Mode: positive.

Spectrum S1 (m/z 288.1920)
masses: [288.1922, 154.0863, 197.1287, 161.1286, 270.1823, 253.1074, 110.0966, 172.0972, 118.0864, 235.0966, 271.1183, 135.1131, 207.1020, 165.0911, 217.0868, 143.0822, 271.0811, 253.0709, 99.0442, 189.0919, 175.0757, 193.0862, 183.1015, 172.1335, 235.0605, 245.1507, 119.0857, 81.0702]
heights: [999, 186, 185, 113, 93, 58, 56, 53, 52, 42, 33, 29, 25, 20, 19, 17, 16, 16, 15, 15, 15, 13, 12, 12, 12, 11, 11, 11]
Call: Composition C13H26N3O4+; not identified further. Estimated probability 0.95. tR 0.8 min.
Fragment ions: 81.0702 C6H9+; 99.0442 C5H7O2+ (C8H19N3O2 lost); 110.0966 C7H12N+ (C6H14N2O4 lost); 118.0864 C5H12NO2+ (C8H14N2O2 lost); 119.0857 C9H11+ (C4H15N3O4 lost); 135.1131 C5H15N2O2+ (C8H11NO2 lost); 143.0822 C6H11N2O2+ (C7H15NO2 lost); 154.0863 C8H12NO2+ (C5H14N2O2 lost); 161.1286 C7H17N2O2+ (C6H9NO2 lost); 172.0972 C8H14NO3+ (C5H12N2O lost); 172.1335 C9H18NO2+ (C4H8N2O2 lost); 183.1015 C10H15O3+ (C3H11N3O lost); 197.1287 C10H17N2O2+ (C3H9NO2 lost); 245.1507 C11H21N2O4+ (C2H5N lost); 270.1823 C13H24N3O3+ (H2O lost); 288.1922 C13H26N3O4+ (precursor)

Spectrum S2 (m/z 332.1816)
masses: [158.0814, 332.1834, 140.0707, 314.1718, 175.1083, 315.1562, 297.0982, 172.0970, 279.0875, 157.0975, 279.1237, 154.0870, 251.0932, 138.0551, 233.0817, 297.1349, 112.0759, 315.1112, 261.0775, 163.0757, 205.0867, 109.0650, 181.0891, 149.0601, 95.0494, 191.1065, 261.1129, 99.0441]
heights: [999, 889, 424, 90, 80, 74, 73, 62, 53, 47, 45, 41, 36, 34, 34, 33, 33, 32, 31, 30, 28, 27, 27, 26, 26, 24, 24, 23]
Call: Composition C14H26N3O6+; not identified further. Estimated probability 1.00. tR 1.1 min.
Fragment ions: 140.0707 C7H10NO2+ (C7H16N2O4 lost); 154.0870 C8H12NO2+ (C6H14N2O4 lost); 157.0975 C7H13N2O2+ (C7H13NO4 lost); 158.0814 C7H12NO3+ (C7H14N2O3 lost); 172.0970 C8H14NO3+ (C6H12N2O3 lost); 175.1083 C7H15N2O3+ (C7H11NO3 lost); 314.1718 C14H24N3O5+ (H2O lost); 315.1562 C14H23N2O6+ (NH3 lost); 332.1834 C14H26N3O6+ (precursor)

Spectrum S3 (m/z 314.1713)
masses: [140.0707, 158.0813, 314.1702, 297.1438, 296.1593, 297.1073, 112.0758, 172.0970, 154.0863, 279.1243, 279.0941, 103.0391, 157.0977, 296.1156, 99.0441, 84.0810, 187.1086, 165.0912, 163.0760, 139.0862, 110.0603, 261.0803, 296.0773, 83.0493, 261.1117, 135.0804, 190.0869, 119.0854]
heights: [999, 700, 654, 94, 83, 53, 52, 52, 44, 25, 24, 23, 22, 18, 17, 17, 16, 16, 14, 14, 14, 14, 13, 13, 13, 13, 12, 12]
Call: Composition C14H24N3O5+; not identified further. Estimated probability 0.98. tR 1.1 min.
Fragment ions: 112.0758 C6H10NO+; 140.0707 C7H10NO2+ (C7H14N2O3 lost); 154.0863 C8H12NO2+ (C6H12N2O3 lost); 158.0813 C7H12NO3+ (C7H12N2O2 lost); 172.0970 C8H14NO3+ (C6H10N2O2 lost); 297.1438 C14H21N2O5+ (NH3 lost); 314.1702 C14H24N3O5+ (precursor)

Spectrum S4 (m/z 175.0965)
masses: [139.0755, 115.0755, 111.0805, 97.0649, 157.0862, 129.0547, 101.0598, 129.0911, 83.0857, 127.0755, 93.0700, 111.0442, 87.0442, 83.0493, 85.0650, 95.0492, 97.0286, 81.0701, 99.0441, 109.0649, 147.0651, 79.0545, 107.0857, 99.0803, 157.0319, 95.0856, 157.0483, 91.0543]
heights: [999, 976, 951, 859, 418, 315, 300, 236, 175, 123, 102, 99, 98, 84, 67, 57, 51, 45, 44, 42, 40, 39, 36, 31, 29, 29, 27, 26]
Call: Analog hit: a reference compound | CC=CC(CC(=O)O)CC(=O)O | [M+H]+ | delta +2.0157 | +H2. Ion C8H15O4+, neutral C8H14O4. The link is tentative. tR 1.2 min.
Fragment ions: 79.0545 C6H7+ (C2H8O4 lost); 81.0701 C6H9+ (C2H6O4 lost); 83.0493 C5H7O+ (C3H8O3 lost); 83.0857 C6H11+ (C2H4O4 lost); 85.0650 C5H9O+ (C3H6O3 lost); 87.0442 C4H7O2+ (C4H8O2 lost); 91.0543 C7H7+ (CH8O4 lost); 93.0700 C7H9+ (CH6O4 lost); 95.0492 C6H7O+ (C2H8O3 lost); 97.0286 C5H5O2+ (C3H10O2 lost); 97.0649 C6H9O+ (C2H6O3 lost); 99.0441 C5H7O2+ (C3H8O2 lost); 109.0649 C7H9O+ (CH6O3 lost); 111.0805 C7H11O+ (CH2O2 + H2O lost); 115.0755 C6H11O2+ (C2H4O2 lost); 127.0755 C7H11O2+ (CH4O2 lost); 129.0911 C7H13O2+ (CH2O2 lost); 139.0755 C8H11O2+ (2 H2O lost); 157.0862 C8H13O3+ (H2O lost)

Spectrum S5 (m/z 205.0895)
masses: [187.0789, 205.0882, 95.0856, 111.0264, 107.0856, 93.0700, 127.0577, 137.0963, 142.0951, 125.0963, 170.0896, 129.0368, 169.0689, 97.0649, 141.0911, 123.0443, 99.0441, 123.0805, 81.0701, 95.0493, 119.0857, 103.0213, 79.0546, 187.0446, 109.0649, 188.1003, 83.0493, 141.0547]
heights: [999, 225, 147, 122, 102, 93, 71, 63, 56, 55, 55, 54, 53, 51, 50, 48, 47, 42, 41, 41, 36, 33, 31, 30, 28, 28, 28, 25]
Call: Composition C9H17O3S+; not identified further. Estimated probability 0.90. tR 1.4 min.
Fragment ions: 81.0701 C6H9+ (C3H8O3S lost); 93.0700 C7H9+ (C2H8O3S lost); 95.0493 C6H7O+ (C3H10O2S lost); 95.0856 C7H11+ (C2H6O3S lost); 97.0649 C6H9O+ (C3H8O2S lost); 99.0441 C5H7O2+ (C4H10OS lost); 107.0856 C8H11+ (CH6O3S lost); 111.0264 C6H7S+ (C3H10O3 lost); 123.0443 C7H7O2+ (C2H10OS lost); 125.0963 C8H13O+ (CH4O2S lost); 127.0577 C7H11S+ (C2H6O3 lost); 129.0368 C6H9OS+ (C3H8O2 lost); 137.0963 C9H13O+ (H4O2S lost); 141.0911 C8H13O2+ (CH4OS lost); 169.0689 C9H13OS+ (2 H2O lost); 187.0789 C9H15O2S+ (H2O lost); 205.0882 C9H17O3S+ (precursor)

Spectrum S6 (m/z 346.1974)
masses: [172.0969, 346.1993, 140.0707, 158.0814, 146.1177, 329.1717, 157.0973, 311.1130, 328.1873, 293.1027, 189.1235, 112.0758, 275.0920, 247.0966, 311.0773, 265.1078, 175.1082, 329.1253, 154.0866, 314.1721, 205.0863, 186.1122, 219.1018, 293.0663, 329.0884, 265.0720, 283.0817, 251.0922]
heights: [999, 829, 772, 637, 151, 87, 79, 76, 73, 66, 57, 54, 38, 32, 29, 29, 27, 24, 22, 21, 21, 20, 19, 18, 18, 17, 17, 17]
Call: Composition C15H28N3O6+; not identified further. Estimated probability 0.99. tR 2.0 min.
Fragment ions: 112.0758 C6H10NO+; 140.0707 C7H10NO2+; 146.1177 C7H16NO2+; 157.0973 C7H13N2O2+ (C8H15NO4 lost); 158.0814 C7H12NO3+ (C8H16N2O3 lost); 172.0969 C8H14NO3+ (C7H14N2O3 lost); 189.1235 C8H17N2O3+ (C7H11NO3 lost); 328.1873 C15H26N3O5+ (H2O lost); 329.1717 C15H25N2O6+ (NH3 lost); 346.1993 C15H28N3O6+ (precursor)

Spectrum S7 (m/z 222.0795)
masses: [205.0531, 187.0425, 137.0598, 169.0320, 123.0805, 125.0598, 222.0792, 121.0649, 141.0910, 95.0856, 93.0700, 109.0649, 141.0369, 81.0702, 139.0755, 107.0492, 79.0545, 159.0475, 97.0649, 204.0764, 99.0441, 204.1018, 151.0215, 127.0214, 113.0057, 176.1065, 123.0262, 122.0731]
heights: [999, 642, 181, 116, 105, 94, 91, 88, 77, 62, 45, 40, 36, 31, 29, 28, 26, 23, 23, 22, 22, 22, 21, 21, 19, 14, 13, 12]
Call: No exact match. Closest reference: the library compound, CC12CCC(C(S(=O)(=O)O)C1=O)C2(C)C ([M+NH4]+ 250.1108), shifted by -28.0313 (-C2H4). So [M+NH4]+ of C8H12O4S. Treat the relationship as a lead only. tR 2.4 min.
Fragment ions: 79.0545 C6H7+ (C2H9NO4S lost); 81.0702 C6H9+ (C2H7NO4S lost); 93.0700 C7H9+ (CH7NO4S lost); 95.0856 C7H11+ (CH5NO4S lost); 109.0649 C7H9O+ (CH7NO3S lost); 187.0425 C8H11O3S+ (H2O + NH3 lost); 205.0531 C8H13O4S+ (NH3 lost); 222.0792 C8H16NO4S+ (precursor)

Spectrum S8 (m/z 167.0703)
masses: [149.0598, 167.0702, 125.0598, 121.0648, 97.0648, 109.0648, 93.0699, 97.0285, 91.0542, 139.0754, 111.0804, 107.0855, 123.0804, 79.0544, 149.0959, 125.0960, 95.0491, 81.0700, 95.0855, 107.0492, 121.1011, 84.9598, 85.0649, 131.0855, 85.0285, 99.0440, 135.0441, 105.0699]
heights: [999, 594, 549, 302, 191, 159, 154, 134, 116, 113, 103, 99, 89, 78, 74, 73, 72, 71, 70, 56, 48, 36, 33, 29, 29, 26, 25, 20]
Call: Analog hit: 3,4-dihydroxyphenylglycol | OCC(O)c1ccc(O)c(O)c1 | [M+H-H2O]+ | delta +14.0157 | +CH2. That gives C9H11O3+. The link is tentative. tR 2.4 min.
Fragment ions: 79.0544 C6H7+ (C3H4O3 lost); 81.0700 C6H9+ (C3H2O3 lost); 93.0699 C7H9+ (C2H2O3 lost); 95.0491 C6H7O+ (C3H4O2 lost); 95.0855 C7H11+ (C2O3 lost); 97.0648 C6H9O+ (C3H2O2 lost); 107.0492 C7H7O+ (C2H4O2 lost); 109.0648 C7H9O+ (C2H2O2 lost); 111.0804 C7H11O+ (C2O2 lost); 121.0648 C8H9O+ (CH2O2 lost); 135.0441 C8H7O2+ (CH4O lost); 139.0754 C8H11O2+ (CO lost); 149.0598 C9H9O2+ (H2O lost); 167.0702 C9H11O3+ (precursor)

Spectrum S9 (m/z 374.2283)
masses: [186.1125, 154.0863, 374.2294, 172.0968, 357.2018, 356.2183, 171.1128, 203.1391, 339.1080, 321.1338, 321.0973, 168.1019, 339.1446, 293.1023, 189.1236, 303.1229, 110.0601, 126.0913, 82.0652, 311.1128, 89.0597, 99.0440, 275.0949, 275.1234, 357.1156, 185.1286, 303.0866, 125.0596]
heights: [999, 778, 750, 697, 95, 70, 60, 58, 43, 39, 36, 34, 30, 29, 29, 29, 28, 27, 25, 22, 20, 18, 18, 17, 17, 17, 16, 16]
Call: Composition C17H32N3O6+; not identified further. Estimated probability 1.00. tR 3.1 min.
Fragment ions: 154.0863 C8H12NO2+; 171.1128 C8H15N2O2+; 172.0968 C8H14NO3+; 186.1125 C9H16NO3+ (C8H16N2O3 lost); 203.1391 C9H19N2O3+ (C8H13NO3 lost); 356.2183 C17H30N3O5+ (H2O lost); 357.2018 C17H29N2O6+ (NH3 lost); 374.2294 C17H32N3O6+ (precursor)

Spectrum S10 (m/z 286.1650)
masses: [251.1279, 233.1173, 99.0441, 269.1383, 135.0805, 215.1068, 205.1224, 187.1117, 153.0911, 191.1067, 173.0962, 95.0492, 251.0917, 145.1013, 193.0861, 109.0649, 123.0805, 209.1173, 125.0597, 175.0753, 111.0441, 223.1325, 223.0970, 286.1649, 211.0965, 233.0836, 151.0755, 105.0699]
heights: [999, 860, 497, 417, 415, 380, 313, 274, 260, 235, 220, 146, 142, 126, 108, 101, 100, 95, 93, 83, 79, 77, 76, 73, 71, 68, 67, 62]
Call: Level 3: related to the [M+NH4]+ ion of a known compound, C=C1C(=O)OC2C1CCC(C)C1(CCC(=O)O1)C2(C)O, with -C (-12.0000 Da). Likely C14H20O5, observed as [M+NH4]+. The formula is firmer than the structure. tR 4.5 min.
Fragment ions: 95.0492 C6H7O+ (C8H17NO4 lost); 99.0441 C5H7O2+ (C9H17NO3 lost); 105.0699 C8H9+ (C6H15NO5 lost); 145.1013 C11H13+ (C3H11NO5 lost); 153.0911 C9H13O2+ (C5H11NO3 lost); 173.0962 C12H13O+ (C2H11NO4 lost); 175.0753 C11H11O2+ (C3H13NO3 lost); 187.1117 C13H15O+ (CH9NO4 lost); 191.1067 C12H15O2+ (C2H9NO3 lost); 205.1224 C13H17O2+ (CH7NO3 lost); 209.1173 C12H17O3+ (C2H7NO2 lost); 215.1068 C14H15O2+ (H9NO3 lost); 223.1325 C13H19O3+ (CH5NO2 lost); 233.1173 C14H17O3+ (2 H2O + NH3 lost); 251.1279 C14H19O4+ (H2O + NH3 lost); 269.1383 C14H21O5+ (NH3 lost); 286.1649 C14H24NO5+ (precursor)

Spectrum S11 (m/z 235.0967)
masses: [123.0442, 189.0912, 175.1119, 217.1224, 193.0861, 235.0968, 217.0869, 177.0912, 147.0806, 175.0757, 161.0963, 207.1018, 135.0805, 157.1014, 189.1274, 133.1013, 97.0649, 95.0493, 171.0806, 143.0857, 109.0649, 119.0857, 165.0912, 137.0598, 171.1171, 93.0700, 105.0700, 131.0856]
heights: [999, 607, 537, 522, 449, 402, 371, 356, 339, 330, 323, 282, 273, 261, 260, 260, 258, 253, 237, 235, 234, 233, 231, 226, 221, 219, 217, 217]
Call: Composition C13H15O4+; not identified further. Estimated probability 1.00. tR 5.6 min.
Fragment ions: 93.0700 C7H9+ (C6H6O4 lost); 95.0493 C6H7O+ (C7H8O3 lost); 97.0649 C6H9O+ (C7H6O3 lost); 105.0700 C8H9+ (C5H6O4 lost); 109.0649 C7H9O+ (C6H6O3 lost); 119.0857 C9H11+ (C4H4O4 lost); 123.0442 C7H7O2+ (C6H8O2 lost); 131.0856 C10H11+ (C3H4O4 lost); 137.0598 C8H9O2+ (C5H6O2 lost); 143.0857 C11H11+ (C2H4O4 lost); 147.0806 C10H11O+ (C3H4O3 lost); 157.1014 C12H13+ (CH2O4 lost); 161.0963 C11H13O+ (C2H2O3 lost); 171.0806 C12H11O+ (CH2O2 + H2O lost); 175.0757 C11H11O2+ (C2H4O2 lost); 177.0912 C11H13O2+ (C2H2O2 lost); 189.0912 C12H13O2+ (CH2O2 lost); 193.0861 C11H13O3+ (C2H2O lost); 207.1018 C12H15O3+ (CO lost); 217.0869 C13H13O3+ (H2O lost); 235.0968 C13H15O4+ (precursor)

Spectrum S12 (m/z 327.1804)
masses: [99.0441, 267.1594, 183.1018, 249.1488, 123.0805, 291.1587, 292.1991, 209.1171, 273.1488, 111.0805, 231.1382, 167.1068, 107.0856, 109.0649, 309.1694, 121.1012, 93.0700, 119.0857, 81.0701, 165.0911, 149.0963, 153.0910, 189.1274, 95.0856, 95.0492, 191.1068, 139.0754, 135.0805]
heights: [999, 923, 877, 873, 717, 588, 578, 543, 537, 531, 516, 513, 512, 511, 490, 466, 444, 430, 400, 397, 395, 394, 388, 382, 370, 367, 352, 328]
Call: Composition C17H27O6+; not identified further. Estimated probability 0.97. tR 6.9 min.
Fragment ions: 81.0701 C6H9+; 93.0700 C7H9+; 95.0492 C6H7O+; 95.0856 C7H11+; 99.0441 C5H7O2+; 107.0856 C8H11+; 109.0649 C7H9O+; 111.0805 C7H11O+; 119.0857 C9H11+; 139.0754 C8H11O2+ (C9H16O4 lost); 153.0910 C9H13O2+ (C8H14O4 lost); 183.1018 C10H15O3+ (C7H12O3 lost); 189.1274 C13H17O+ (C4H10O5 lost); 191.1068 C12H15O2+ (C5H12O4 lost); 209.1171 C12H17O3+ (C5H10O3 lost); 231.1382 C15H19O2+ (C2H8O4 lost); 249.1488 C15H21O3+ (C2H6O3 lost); 267.1594 C15H23O4+ (C2H4O2 lost); 273.1488 C17H21O3+ (3 H2O lost); 291.1587 C17H23O4+ (2 H2O lost); 309.1694 C17H25O5+ (H2O lost)

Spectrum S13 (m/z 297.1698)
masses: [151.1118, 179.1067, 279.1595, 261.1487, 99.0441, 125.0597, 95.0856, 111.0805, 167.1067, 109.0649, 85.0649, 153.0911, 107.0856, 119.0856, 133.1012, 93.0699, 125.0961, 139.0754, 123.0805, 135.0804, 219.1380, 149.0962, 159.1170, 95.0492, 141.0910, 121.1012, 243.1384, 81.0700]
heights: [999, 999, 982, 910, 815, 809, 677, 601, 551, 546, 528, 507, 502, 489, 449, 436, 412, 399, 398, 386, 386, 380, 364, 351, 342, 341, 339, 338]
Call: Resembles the [M+H]+ spectrum of 7-methylidene-10-oxo-4-propan-2-ylundec-5-enoic acid (C=C(C=CC(CCC(=O)O)C(C)C)CCC(C)=O, m/z 253.1798); the precursor differs by +CO2. Likely C16H24O5, observed as [M+H]+. The scaffold is a hypothesis. tR 7.0 min.
Fragment ions: 81.0700 C6H9+; 85.0649 C5H9O+; 93.0699 C7H9+; 95.0856 C7H11+; 99.0441 C5H7O2+ (C11H18O3 lost); 107.0856 C8H11+ (C8H14O5 lost); 109.0649 C7H9O+ (C9H16O4 lost); 111.0805 C7H11O+ (C9H14O4 lost); 119.0856 C9H11+ (C7H14O5 lost); 139.0754 C8H11O2+ (C8H14O3 lost); 141.0910 C8H13O2+ (C8H12O3 lost); 153.0911 C9H13O2+ (C7H12O3 lost); 159.1170 C12H15+ (C4H10O5 lost); 179.1067 C11H15O2+ (C5H10O3 lost); 219.1380 C14H19O2+ (C2H6O3 lost); 243.1384 C16H19O2+ (3 H2O lost); 261.1487 C16H21O3+ (2 H2O lost); 279.1595 C16H23O4+ (H2O lost)

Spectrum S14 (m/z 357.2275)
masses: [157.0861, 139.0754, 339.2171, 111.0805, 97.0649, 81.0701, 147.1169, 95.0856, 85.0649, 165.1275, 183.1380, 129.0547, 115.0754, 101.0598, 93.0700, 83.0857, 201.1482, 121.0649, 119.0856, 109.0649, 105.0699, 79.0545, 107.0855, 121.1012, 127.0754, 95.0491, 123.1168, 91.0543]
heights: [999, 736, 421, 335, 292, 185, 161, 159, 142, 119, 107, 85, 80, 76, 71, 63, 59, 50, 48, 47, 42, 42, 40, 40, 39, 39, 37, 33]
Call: Ion C19H33O6+, likely [M+H]+ of C19H32O6; structure open. Estimated probability 0.87. tR 9.5 min.
Fragment ions: 79.0545 C6H7+; 81.0701 C6H9+; 83.0857 C6H11+; 85.0649 C5H9O+; 93.0700 C7H9+; 95.0856 C7H11+; 97.0649 C6H9O+; 101.0598 C5H9O2+; 105.0699 C8H9+; 107.0855 C8H11+; 109.0649 C7H9O+; 111.0805 C7H11O+; 115.0754 C6H11O2+; 119.0856 C9H11+; 121.0649 C8H9O+; 129.0547 C6H9O3+; 139.0754 C8H11O2+; 147.1169 C11H15+; 157.0861 C8H13O3+; 165.1275 C11H17O+ (C8H16O5 lost); 183.1380 C11H19O2+ (C8H14O4 lost); 201.1482 C11H21O3+ (C8H12O3 lost); 339.2171 C19H31O5+ (H2O lost)

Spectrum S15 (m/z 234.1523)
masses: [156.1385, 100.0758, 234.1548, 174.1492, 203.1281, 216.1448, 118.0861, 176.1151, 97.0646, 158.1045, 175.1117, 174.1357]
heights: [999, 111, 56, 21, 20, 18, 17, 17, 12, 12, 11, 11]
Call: Tentative composition C11H24NO2S+. Estimated probability 0.57. tR 9.5 min.
Fragment ions: 100.0758 C5H10NO+ (C6H14OS lost); 156.1385 C9H18NO+ (C2H6OS lost); 234.1548 C11H24NO2S+ (precursor)

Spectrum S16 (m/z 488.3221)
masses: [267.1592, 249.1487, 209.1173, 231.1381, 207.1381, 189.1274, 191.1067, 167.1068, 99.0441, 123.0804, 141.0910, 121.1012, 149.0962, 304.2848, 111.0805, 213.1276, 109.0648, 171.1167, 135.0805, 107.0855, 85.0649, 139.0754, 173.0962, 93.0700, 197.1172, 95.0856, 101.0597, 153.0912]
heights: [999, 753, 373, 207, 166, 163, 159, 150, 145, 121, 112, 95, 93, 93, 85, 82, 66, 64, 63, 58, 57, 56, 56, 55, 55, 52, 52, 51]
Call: Ion C25H46NO8+, likely [M+NH4]+ of C25H42O8; structure open. Estimated probability 0.93. tR 9.5 min.
Fragment ions: 85.0649 C5H9O+; 93.0700 C7H9+; 95.0856 C7H11+; 99.0441 C5H7O2+; 101.0597 C5H9O2+; 107.0855 C8H11+; 109.0648 C7H9O+; 111.0805 C7H11O+; 139.0754 C8H11O2+; 141.0910 C8H13O2+; 153.0912 C9H13O2+; 171.1167 C13H15+; 173.0962 C12H13O+; 189.1274 C13H17O+; 191.1067 C12H15O2+; 197.1172 C11H17O3+; 207.1381 C13H19O2+; 209.1173 C12H17O3+; 213.1276 C15H17O+; 231.1381 C15H19O2+; 249.1487 C15H21O3+; 267.1592 C15H23O4+; 304.2848 C17H38NO3+ (C8H8O5 lost)

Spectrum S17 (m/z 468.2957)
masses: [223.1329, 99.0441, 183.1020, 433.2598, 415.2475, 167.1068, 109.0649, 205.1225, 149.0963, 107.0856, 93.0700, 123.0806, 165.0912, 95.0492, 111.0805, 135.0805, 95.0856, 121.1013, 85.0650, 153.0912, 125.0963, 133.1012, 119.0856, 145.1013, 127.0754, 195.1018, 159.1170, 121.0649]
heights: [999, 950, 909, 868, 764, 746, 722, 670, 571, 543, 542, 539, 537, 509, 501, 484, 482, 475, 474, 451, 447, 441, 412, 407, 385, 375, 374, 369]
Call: Ion C25H42NO7+, likely [M+NH4]+ of C25H38O7; structure open. Estimated probability 0.87. tR 9.6 min.
Fragment ions: 85.0650 C5H9O+; 93.0700 C7H9+; 95.0492 C6H7O+; 95.0856 C7H11+; 99.0441 C5H7O2+; 107.0856 C8H11+; 109.0649 C7H9O+; 111.0805 C7H11O+; 119.0856 C9H11+; 121.0649 C8H9O+; 125.0963 C8H13O+; 127.0754 C7H11O2+; 145.1013 C11H13+; 153.0912 C9H13O2+; 159.1170 C12H15+; 183.1020 C10H15O3+; 195.1018 C11H15O3+; 205.1225 C13H17O2+; 223.1329 C13H19O3+; 415.2475 C25H35O5+ (2 H2O + NH3 lost); 433.2598 C25H37O6+ (H2O + NH3 lost)

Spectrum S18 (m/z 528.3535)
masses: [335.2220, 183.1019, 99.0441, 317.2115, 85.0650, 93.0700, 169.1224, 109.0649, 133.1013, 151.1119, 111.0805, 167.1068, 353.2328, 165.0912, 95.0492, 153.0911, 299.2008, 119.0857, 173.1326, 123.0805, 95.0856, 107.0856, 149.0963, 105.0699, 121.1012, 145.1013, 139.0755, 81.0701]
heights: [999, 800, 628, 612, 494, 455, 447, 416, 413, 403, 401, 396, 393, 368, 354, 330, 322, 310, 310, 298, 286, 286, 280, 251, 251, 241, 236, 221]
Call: Ion C28H50NO8+, likely [M+NH4]+ of C28H46O8; structure open. Estimated probability 0.97. tR 9.8 min.
Fragment ions: 81.0701 C6H9+; 85.0650 C5H9O+; 93.0700 C7H9+; 95.0492 C6H7O+; 95.0856 C7H11+; 99.0441 C5H7O2+; 105.0699 C8H9+; 107.0856 C8H11+; 109.0649 C7H9O+; 111.0805 C7H11O+; 119.0857 C9H11+; 139.0755 C8H11O2+; 145.1013 C11H13+; 151.1119 C10H15O+; 153.0911 C9H13O2+; 169.1224 C10H17O2+; 173.1326 C13H17+; 183.1019 C10H15O3+; 335.2220 C20H31O4+ (C8H19NO4 lost); 353.2328 C20H33O5+ (C8H17NO3 lost)

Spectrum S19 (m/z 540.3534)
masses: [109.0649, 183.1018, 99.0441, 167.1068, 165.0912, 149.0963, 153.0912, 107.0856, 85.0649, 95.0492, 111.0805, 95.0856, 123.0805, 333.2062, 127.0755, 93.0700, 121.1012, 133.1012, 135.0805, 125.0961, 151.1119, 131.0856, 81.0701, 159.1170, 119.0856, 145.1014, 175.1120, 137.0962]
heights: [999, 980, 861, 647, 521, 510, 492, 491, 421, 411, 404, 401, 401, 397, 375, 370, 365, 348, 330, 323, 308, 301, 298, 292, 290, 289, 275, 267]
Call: Ion C29H50NO8+, likely [M+NH4]+ of C29H46O8; structure open. Estimated probability 0.90. tR 9.9 min.
Fragment ions: 81.0701 C6H9+; 85.0649 C5H9O+; 93.0700 C7H9+; 95.0492 C6H7O+; 95.0856 C7H11+; 99.0441 C5H7O2+; 107.0856 C8H11+; 109.0649 C7H9O+; 111.0805 C7H11O+; 119.0856 C9H11+; 125.0961 C8H13O+; 127.0755 C7H11O2+; 131.0856 C10H11+; 137.0962 C9H13O+; 145.1014 C11H13+; 151.1119 C10H15O+; 153.0912 C9H13O2+; 159.1170 C12H15+; 175.1120 C12H15O+; 183.1018 C10H15O3+; 333.2062 C20H29O4+

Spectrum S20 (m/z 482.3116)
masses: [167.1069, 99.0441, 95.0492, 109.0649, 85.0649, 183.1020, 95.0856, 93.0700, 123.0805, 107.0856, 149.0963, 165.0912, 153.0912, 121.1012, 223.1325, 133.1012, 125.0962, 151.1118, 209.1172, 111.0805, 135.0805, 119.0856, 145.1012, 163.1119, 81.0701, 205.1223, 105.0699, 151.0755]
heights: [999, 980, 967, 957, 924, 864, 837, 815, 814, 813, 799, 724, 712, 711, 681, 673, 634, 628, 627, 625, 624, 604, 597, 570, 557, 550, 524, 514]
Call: Ion C26H44NO7+, likely [M+NH4]+ of C26H40O7; structure open. Estimated probability 0.91. tR 9.9 min.
Fragment ions: 81.0701 C6H9+; 85.0649 C5H9O+; 93.0700 C7H9+; 95.0492 C6H7O+; 95.0856 C7H11+; 99.0441 C5H7O2+; 105.0699 C8H9+; 107.0856 C8H11+; 109.0649 C7H9O+; 111.0805 C7H11O+; 119.0856 C9H11+; 125.0962 C8H13O+; 145.1012 C11H13+; 151.0755 C9H11O2+; 151.1118 C10H15O+; 153.0912 C9H13O2+; 163.1119 C11H15O+; 183.1020 C10H15O3+; 205.1223 C13H17O2+; 209.1172 C12H17O3+; 223.1325 C13H19O3+

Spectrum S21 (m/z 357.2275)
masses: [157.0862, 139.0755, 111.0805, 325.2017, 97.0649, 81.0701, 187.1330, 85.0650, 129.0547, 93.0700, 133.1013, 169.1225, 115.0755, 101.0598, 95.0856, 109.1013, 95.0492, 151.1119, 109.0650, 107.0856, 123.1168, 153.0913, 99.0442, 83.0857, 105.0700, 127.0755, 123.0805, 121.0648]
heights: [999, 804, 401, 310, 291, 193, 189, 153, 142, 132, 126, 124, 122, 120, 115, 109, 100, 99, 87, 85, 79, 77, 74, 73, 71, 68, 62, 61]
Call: Ion C19H33O6+, likely [M+H]+ of C19H32O6; structure open. Estimated probability 0.85. tR 10.1 min.
Fragment ions: 81.0701 C6H9+; 83.0857 C6H11+; 85.0650 C5H9O+; 93.0700 C7H9+; 95.0492 C6H7O+; 95.0856 C7H11+; 97.0649 C6H9O+; 99.0442 C5H7O2+; 101.0598 C5H9O2+; 105.0700 C8H9+; 107.0856 C8H11+; 109.0650 C7H9O+; 109.1013 C8H13+; 111.0805 C7H11O+; 115.0755 C6H11O2+; 121.0648 C8H9O+; 123.1168 C9H15+; 127.0755 C7H11O2+; 129.0547 C6H9O3+; 139.0755 C8H11O2+; 151.1119 C10H15O+; 153.0913 C9H13O2+; 157.0862 C8H13O3+; 169.1225 C10H17O2+ (C9H16O4 lost); 187.1330 C10H19O3+ (C9H14O3 lost); 325.2017 C18H29O5+ (CH4O lost)

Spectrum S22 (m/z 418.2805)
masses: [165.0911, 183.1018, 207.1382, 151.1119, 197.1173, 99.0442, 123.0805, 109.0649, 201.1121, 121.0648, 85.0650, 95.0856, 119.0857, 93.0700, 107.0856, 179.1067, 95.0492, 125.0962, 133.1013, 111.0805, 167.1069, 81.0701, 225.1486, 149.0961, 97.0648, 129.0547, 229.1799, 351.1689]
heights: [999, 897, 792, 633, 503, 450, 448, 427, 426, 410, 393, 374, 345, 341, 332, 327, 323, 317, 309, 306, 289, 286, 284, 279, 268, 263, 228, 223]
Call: Ion C21H40NO7+, likely [M+NH4]+ of C21H36O7; structure open. Estimated probability 0.95. tR 10.2 min.
Fragment ions: 81.0701 C6H9+; 85.0650 C5H9O+; 93.0700 C7H9+; 95.0492 C6H7O+; 95.0856 C7H11+; 97.0648 C6H9O+; 99.0442 C5H7O2+; 107.0856 C8H11+; 109.0649 C7H9O+; 111.0805 C7H11O+; 119.0857 C9H11+; 121.0648 C8H9O+; 125.0962 C8H13O+; 129.0547 C6H9O3+; 151.1119 C10H15O+; 179.1067 C11H15O2+; 183.1018 C10H15O3+; 197.1173 C11H17O3+; 201.1121 C10H17O4+; 207.1382 C13H19O2+; 225.1486 C13H21O3+ (C8H19NO4 lost); 229.1799 C13H25O3+ (C8H15NO4 lost)

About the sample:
Source given for the study: environmental samples
Acquired on: Q Exactive
Study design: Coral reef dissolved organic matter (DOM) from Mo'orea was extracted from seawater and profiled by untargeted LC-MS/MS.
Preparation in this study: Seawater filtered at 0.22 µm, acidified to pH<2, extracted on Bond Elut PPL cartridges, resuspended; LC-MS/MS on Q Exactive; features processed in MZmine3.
Material: seawater DOM (PPL extract)
Method: Q Exactive LC-MS/MS, PPL extract
Setting: coral reef, Mo'orea
Study: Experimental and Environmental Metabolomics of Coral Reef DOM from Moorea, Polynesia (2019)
